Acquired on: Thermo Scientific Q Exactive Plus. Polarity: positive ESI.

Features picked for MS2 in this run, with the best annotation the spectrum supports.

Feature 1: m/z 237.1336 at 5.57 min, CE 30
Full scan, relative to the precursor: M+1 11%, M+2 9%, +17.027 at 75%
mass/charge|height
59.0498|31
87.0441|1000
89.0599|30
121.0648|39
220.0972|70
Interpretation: Ion C10H21O6+, likely [M+H]+ of C10H20O6; structure open. Confidence 0.98.
Annotated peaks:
- 87.0441: C4H7O2+

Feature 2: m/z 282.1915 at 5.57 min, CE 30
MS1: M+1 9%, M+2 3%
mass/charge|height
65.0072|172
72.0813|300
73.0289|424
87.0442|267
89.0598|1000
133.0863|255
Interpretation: Ion formula C12H28NO6+; adduct and structure open. Confidence 0.99.
Annotated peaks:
- 89.0598: C4H9O2+
- 87.0442: C4H7O2+
- 73.0289: C3H5O2+

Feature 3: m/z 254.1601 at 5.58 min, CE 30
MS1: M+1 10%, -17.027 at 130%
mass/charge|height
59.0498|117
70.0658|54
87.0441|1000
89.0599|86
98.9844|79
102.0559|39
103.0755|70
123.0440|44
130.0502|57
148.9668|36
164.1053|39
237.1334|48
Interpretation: Ion formula C10H24NO6+; adduct and structure open. Confidence 0.99.
Annotated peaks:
- 237.1334: C10H21O6+ (NH3 lost)
- 123.0440: C7H7O2+
- 103.0755: C5H11O2+
- 89.0599: C4H9O2+
- 87.0441: C4H7O2+
- 59.0498: C3H7O+

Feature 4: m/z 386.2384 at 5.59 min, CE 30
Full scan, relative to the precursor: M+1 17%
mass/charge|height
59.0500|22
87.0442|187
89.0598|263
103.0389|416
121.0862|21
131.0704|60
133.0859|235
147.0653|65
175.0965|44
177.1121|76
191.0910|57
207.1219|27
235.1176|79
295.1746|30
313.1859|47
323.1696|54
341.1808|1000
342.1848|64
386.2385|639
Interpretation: Ion C16H36NO9+, likely [M+NH4]+ of C16H32O9; structure open. Confidence 0.96.
Candidates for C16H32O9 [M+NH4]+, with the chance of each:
- CCOC(=O)COCCOCCOCCOCCOCCOCCO 14%
- other 86%
Annotated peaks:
- 386.2385: precursor
- 341.1808: C14H29O9+ (C2H7N lost)
- 323.1696: C14H27O8+ (C2H9NO lost)
- 313.1859: C13H29O8+ (C3H7NO lost)
- 191.0910: C8H15O5+
- 177.1121: C8H17O4+
- 175.0965: C8H15O4+
- 147.0653: C6H11O4+
- 131.0704: C6H11O3+
- 103.0389: C4H7O3+
- 89.0598: C4H9O2+
- 87.0442: C4H7O2+

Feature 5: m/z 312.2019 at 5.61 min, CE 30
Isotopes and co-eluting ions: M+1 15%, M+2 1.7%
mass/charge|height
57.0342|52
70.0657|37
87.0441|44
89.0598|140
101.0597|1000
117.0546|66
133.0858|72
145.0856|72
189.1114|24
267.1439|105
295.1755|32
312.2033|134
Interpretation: Ion C13H30NO7+, likely [M+NH4]+ of C13H26O7; structure open. Confidence 0.99.
Candidates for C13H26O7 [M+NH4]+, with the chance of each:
- CCOC(=O)CCOCCOCCOCCOCCO 13%
- CC(=O)COCCOCCOCCOCCOCCO 13%
- CCC(=O)OCCOCCOCCOCCOCCO (in silico) 9%
- OCCOCCOCCOCCOCCOCC1CO1 7%
- O=CCCOCCOCCOCCOCCOCCO (in silico) 3%
- other 55%
Annotated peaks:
- 312.2033: precursor
- 267.1439: C11H23O7+ (C2H7N lost)
- 145.0856: C7H13O3+
- 117.0546: C5H9O3+
- 101.0597: C5H9O2+
- 89.0598: C4H9O2+
- 87.0441: C4H7O2+
- 57.0342: C3H5O+

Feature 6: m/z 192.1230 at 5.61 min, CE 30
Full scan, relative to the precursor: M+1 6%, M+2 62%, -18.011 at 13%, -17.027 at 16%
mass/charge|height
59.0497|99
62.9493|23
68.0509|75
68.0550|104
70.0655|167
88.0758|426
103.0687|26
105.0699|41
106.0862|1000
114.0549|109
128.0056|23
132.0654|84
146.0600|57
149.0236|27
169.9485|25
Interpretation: Ion C8H18NO4+, likely [M+H]+ of C8H17NO4; structure open. Confidence 0.92.
Annotated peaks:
- 132.0654: C5H10NO3+ (C3H8O lost)
- 114.0549: C5H8NO2+ (C3H10O2 lost)
- 106.0862: C4H12NO2+ (C4H6O2 lost)
- 88.0758: C4H10NO+
- 70.0655: C4H8N+
- 59.0497: C3H7O+

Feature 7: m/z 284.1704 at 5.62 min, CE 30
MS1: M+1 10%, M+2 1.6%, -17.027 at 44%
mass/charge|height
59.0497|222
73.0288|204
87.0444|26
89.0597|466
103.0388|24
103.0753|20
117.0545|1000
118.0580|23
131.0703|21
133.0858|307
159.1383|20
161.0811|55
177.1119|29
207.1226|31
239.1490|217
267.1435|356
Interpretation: Ion formula C11H26NO7+; adduct and structure open. Confidence 1.00.
Annotated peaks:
- 267.1435: C11H23O7+ (NH3 lost)
- 239.1490: C10H23O6+ (CH3NO lost)
- 117.0545: C5H9O3+
- 89.0597: C4H9O2+
- 73.0288: C3H5O2+
- 59.0497: C3H7O+

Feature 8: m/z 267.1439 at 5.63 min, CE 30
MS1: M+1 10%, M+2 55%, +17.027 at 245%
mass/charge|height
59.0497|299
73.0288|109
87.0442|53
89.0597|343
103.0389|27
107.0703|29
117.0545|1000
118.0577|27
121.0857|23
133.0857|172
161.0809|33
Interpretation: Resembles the [M+H]+ spectrum of 2,5,8,11,14-Pentaoxahexadecan-16-ol (COCCOCCOCCOCCOCCO, m/z 253.1646); the precursor differs by +O -H2. That gives C11H22O7 ([M+H]+). Most simply CH2 oxidized to a carbonyl, position undetermined. Treat the relationship as a lead only. May be an in-source fragment of 7.
Annotated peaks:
- 161.0809: C7H13O4+
- 117.0545: C5H9O3+
- 103.0389: C4H7O3+
- 89.0597: C4H9O2+
- 87.0442: C4H7O2+
- 73.0288: C3H5O2+
- 59.0497: C3H7O+

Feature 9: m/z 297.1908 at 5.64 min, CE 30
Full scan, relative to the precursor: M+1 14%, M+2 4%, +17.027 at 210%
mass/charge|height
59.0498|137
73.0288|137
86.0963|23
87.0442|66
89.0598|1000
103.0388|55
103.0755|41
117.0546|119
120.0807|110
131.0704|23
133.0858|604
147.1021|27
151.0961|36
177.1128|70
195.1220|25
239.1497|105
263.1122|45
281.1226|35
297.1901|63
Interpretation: Level 4: C13H29O7+.
Annotated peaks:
- 297.1901: precursor
- 239.1497: C10H23O6+ (C3H6O lost)
- 177.1128: C8H17O4+
- 117.0546: C5H9O3+
- 103.0755: C5H11O2+
- 103.0388: C4H7O3+
- 89.0598: C4H9O2+
- 87.0442: C4H7O2+
- 73.0288: C3H5O2+
- 59.0498: C3H7O+

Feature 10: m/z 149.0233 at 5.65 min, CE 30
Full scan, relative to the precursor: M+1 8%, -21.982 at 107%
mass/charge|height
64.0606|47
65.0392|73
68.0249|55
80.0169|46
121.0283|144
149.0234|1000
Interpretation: Ion formula C8H5O3+; adduct and structure open. Possibly formed in the source. Confidence 1.00.
Annotated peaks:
- 149.0234: precursor
- 121.0283: C7H5O2+ (CO lost)
- 65.0392: C5H5+ (C3O3 lost)

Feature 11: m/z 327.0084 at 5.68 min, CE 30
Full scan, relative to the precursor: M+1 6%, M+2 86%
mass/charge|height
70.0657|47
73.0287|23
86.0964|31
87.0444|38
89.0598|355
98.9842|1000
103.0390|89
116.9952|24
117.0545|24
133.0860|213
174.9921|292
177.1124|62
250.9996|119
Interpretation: Ion formula C9H19Cl3O4P+; adduct and structure open. Likely class: Organic phosphoric acids and derivatives. Confidence 0.98.
Candidates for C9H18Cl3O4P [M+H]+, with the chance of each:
- Tris(1-chloro-2-propyl)phosphate, CC(CCl)OP(=O)(OC(C)CCl)OC(C)CCl 28%
- bis(1-chloropropan-2-yl) 2-chloropropyl phosphate, CC(Cl)COP(=O)(OC(C)CCl)OC(C)CCl 5%
- Tris(2-chloropropyl) phosphate, CC(Cl)COP(=O)(OCC(C)Cl)OCC(C)Cl 4%
- other 63%

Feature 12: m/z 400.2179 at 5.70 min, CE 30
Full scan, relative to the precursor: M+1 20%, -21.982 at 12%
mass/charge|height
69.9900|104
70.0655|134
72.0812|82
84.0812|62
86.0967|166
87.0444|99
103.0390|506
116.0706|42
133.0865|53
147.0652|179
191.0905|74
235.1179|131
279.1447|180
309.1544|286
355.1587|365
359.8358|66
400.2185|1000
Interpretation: Tentative composition C16H34NO10+. Confidence 0.81.
Annotated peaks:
- 400.2185: precursor
- 355.1587: C14H27O10+ (C2H7N lost)
- 309.1544: C13H25O8+ (C3H9NO2 lost)
- 279.1447: C12H23O7+
- 235.1179: C10H19O6+
- 191.0905: C8H15O5+
- 147.0652: C6H11O4+
- 103.0390: C4H7O3+
- 87.0444: C4H7O2+

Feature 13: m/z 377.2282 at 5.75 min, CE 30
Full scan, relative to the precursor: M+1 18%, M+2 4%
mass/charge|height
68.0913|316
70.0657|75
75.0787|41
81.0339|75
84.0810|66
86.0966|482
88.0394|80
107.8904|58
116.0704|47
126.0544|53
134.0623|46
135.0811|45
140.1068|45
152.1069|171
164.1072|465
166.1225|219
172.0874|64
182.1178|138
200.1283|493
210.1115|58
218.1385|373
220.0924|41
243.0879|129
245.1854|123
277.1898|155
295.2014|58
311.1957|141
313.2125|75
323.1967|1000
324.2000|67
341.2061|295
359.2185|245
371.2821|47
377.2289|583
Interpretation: Ion C17H33N2O7+, likely [M+H]+ of C17H32N2O7; structure open. Confidence 0.85.
Annotated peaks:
- 377.2289: precursor
- 359.2185: C17H31N2O6+ (H2O lost)
- 341.2061: C17H29N2O5+ (2 H2O lost)
- 323.1967: C17H27N2O4+ (3 H2O lost)
- 313.2125: C16H29N2O4+ (CH2O2 + H2O lost)
- 311.1957: C16H27N2O4+ (CH6O3 lost)
- 295.2014: C16H27N2O3+ (CH6O4 lost)
- 245.1854: C12H25N2O3+
- 218.1385: C10H20NO4+
- 200.1283: C10H18NO3+
- 182.1178: C10H16NO2+
- 166.1225: C10H16NO+
- 164.1072: C10H14NO+
- 152.1069: C9H14NO+
- 140.1068: C8H14NO+
- 135.0811: C9H11O+
- 126.0544: C6H8NO2+
- 116.0704: C5H10NO2+
- 88.0394: C3H6NO2+
- 86.0966: C5H12N+
- 84.0810: C5H10N+
- 81.0339: C5H5O+
- 70.0657: C4H8N+

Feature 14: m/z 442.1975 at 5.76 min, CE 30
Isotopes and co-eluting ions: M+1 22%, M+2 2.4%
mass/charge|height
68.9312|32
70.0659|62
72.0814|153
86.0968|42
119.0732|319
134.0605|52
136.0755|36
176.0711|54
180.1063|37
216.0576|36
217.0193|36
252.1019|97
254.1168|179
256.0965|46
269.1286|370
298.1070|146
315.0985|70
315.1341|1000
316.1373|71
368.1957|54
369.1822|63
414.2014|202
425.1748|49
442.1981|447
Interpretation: Ion C23H28N3O6+, likely [M+H]+ of C23H27N3O6; structure open. Confidence 0.98.
Candidates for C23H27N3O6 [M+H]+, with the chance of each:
- CC(C)C1NC(=O)C(N)Cc2ccc(O)c(c2)Oc2ccc(cc2)CC(C(=O)O)NC1=O (in silico) 17%
- other 83%
Annotated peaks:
- 442.1981: precursor
- 414.2014: C22H28N3O5+ (CO lost)
- 369.1822: C21H25N2O4+ (C2H3NO2 lost)
- 368.1957: C21H26N3O3+ (C2H2O3 lost)
- 315.1341: C17H19N2O4+
- 315.0985: C16H15N2O5+
- 298.1070: C17H16NO4+
- 269.1286: C16H17N2O2+
- 256.0965: C15H14NO3+
- 254.1168: C16H16NO2+
- 252.1019: C16H14NO2+
- 176.0711: C10H10NO2+
- 134.0605: C8H8NO+
- 119.0732: C8H9N+•
- 86.0968: C5H12N+
- 72.0814: C4H10N+
- 70.0659: C4H8N+

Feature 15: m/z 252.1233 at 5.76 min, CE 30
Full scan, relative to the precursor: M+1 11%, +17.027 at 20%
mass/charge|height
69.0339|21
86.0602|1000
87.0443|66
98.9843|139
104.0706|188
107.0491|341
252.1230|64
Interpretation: Ion formula C13H18NO4+; adduct and structure open. Confidence 1.00.
Annotated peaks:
- 252.1230: precursor
- 107.0491: C7H7O+
- 104.0706: C4H10NO2+
- 87.0443: C4H7O2+
- 86.0602: C4H8NO+

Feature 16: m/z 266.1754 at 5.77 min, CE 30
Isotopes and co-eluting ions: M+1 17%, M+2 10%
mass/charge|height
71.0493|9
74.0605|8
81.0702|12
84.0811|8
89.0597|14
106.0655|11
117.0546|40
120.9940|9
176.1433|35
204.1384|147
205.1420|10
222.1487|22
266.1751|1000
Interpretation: Ion formula C15H24NO3+; adduct and structure open. Confidence 0.97.
Annotated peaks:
- 266.1751: precursor
- 222.1487: C13H20NO2+ (C2H4O lost)
- 204.1384: C13H18NO+ (C2H6O2 lost)
- 176.1433: C12H18N+ (C3H6O3 lost)
- 117.0546: C5H9O3+
- 106.0655: C7H8N+
- 84.0811: C5H10N+
- 81.0702: C6H9+
- 74.0605: C3H8NO+
- 71.0493: C4H7O+

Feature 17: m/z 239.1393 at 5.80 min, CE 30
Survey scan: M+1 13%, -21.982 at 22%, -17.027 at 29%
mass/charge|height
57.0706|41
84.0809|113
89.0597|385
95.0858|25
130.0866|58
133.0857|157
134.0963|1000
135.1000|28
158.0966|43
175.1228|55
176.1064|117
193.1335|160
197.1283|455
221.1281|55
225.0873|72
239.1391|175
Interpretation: Ion C12H19N2O3+, likely [M+H]+ of C12H18N2O3; structure open. Likely class: Carboxylic acids and derivatives. Confidence 0.97.
Candidates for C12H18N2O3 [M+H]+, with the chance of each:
- CC(=O)NC(CCCCn1cccc1)C(=O)O (in silico) 13%
- CC(=O)c1cccn1CCCCC(N)C(=O)O (in silico) 6%
- other 81%
Annotated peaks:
- 239.1391: precursor
- 221.1281: C12H17N2O2+ (H2O lost)
- 197.1283: C10H17N2O2+ (C2H2O lost)
- 193.1335: C11H17N2O+ (CH2O2 lost)
- 176.1064: C11H14NO+ (CH5NO2 lost)
- 175.1228: C11H15N2+ (CH2O2 + H2O lost)
- 158.0966: C11H12N+ (CH7NO3 lost)
- 134.0963: C9H12N+
- 130.0866: C6H12NO2+
- 84.0809: C5H10N+
- 57.0706: C4H9+

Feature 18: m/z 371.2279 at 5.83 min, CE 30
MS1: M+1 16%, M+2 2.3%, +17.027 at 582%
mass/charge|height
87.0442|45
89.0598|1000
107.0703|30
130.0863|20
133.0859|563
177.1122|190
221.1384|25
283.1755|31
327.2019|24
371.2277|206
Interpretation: Ion formula C16H35O9+; adduct and structure open. Likely class: Organooxygen compounds. Confidence 0.99.
Annotated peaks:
- 371.2277: precursor
- 177.1122: C8H17O4+
- 89.0598: C4H9O2+
- 87.0442: C4H7O2+
